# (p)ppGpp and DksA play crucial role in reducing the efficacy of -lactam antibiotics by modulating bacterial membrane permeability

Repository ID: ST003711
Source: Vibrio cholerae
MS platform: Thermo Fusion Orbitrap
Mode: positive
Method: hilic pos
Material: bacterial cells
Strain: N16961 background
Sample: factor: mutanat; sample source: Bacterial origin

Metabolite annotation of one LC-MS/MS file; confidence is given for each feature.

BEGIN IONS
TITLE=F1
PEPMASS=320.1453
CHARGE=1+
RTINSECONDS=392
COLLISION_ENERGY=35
82.066 23 C5H8N+
84.045 25 C4H6NO+
128.071 100 C6H10NO2+
130.050 7 C5H8NO3+
173.092 12 C7H13N2O3+
174.077 6 C7H12NO4+
191.103 47 C7H15N2O4+
END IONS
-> Composition C12H22N3O7+; not identified further. Class: Carboxylic acids and derivatives.

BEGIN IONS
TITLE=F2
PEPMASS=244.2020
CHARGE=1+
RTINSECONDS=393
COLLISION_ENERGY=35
58.066 59 C3H8N+
69.070 17 C5H9+
70.065 22 C4H8N+
72.081 12 C4H10N+
84.081 40 C5H10N+
114.092 100 C6H12NO+
127.123 46 C7H15N2+
131.118 23 C6H15N2O+
137.946 13
140.071 19
158.082 40
201.124 27
227.177 41 C12H23N2O2+ (loss of NH3)
242.113 13
244.203 54 C12H26N3O2+ (precursor)
END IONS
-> Composition C12H26N3O2+; not identified further.

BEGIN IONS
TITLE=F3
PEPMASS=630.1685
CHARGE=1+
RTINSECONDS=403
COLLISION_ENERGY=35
72.081 32 C4H10N+
84.081 6 C5H10N+
136.062 40 C5H6N5+
150.092 8
168.103 6
248.069 6
250.094 6
266.080 50
283.107 100
348.072 16
END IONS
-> C19H34N7O13P2+; most likely C19H33N7O13P2 as [M+H]+. No structure assigned. Class: Purine nucleotides.
Structure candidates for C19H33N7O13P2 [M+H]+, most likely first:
NCCCCNC1OC(COP(=O)(O)OP(=O)(O)OCC2OC(n3cnc4c(N)ncnc43)C(O)C2O)C(O)C1O (in silico) (14%)
NCCCCNCC(=O)C(O)C(O)COP(=O)(O)OP(=O)(O)OCC1OC(n2cnc3c(N)ncnc32)C(O)C1O (in silico) (3%)
none of these (83%)

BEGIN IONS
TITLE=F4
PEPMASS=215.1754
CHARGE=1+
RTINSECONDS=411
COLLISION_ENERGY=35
58.066 100 C3H8N+
84.081 30 C5H10N+
112.113 6 C7H14N+
140.144 47 C9H18N+ (loss of C2H5NO2)
215.176 27 C11H23N2O2+ (precursor)
END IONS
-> C11H23N2O2+; most likely C11H22N2O2 as [M+H]+. No structure assigned.

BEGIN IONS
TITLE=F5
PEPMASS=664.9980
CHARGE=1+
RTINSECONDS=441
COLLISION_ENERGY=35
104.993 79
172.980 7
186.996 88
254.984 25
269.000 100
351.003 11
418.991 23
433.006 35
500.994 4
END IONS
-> No confident match or formula.

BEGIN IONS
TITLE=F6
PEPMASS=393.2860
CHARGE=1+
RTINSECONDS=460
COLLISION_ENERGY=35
57.070 5 C4H9+
128.954 9
144.928 12
293.187 4 C16H25N2O3+
302.187 9
376.261 100 C21H34N3O3+ (loss of NH3)
END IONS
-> C21H37N4O3+; most likely C21H33N3O3 as [M+NH4]+. No structure assigned. Class: Benzene and substituted derivatives.
Structure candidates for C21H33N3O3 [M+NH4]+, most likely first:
CC(C)(C)C(=O)Nc1cc(NC(=O)C(C)(C)C)cc(NC(=O)C(C)(C)C)c1 (35%)
none of these (65%)

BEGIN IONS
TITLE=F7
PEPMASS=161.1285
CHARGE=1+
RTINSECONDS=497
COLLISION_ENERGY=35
67.987 5
72.081 100 C4H10N+ (loss of C3H7NO2)
88.982 5
91.882 5
98.097 28 C6H12N+ (loss of CH5NO2)
121.852 5
144.102 16 C7H14NO2+ (loss of NH3)
END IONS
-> Composition C7H17N2O2+; not identified further.

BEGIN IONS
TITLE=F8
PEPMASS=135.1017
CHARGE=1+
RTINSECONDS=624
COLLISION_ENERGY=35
59.049 100 C3H7O+ (loss of C3H8O2)
60.956 39
94.073 36
END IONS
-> Composition C6H15O3+; not identified further.
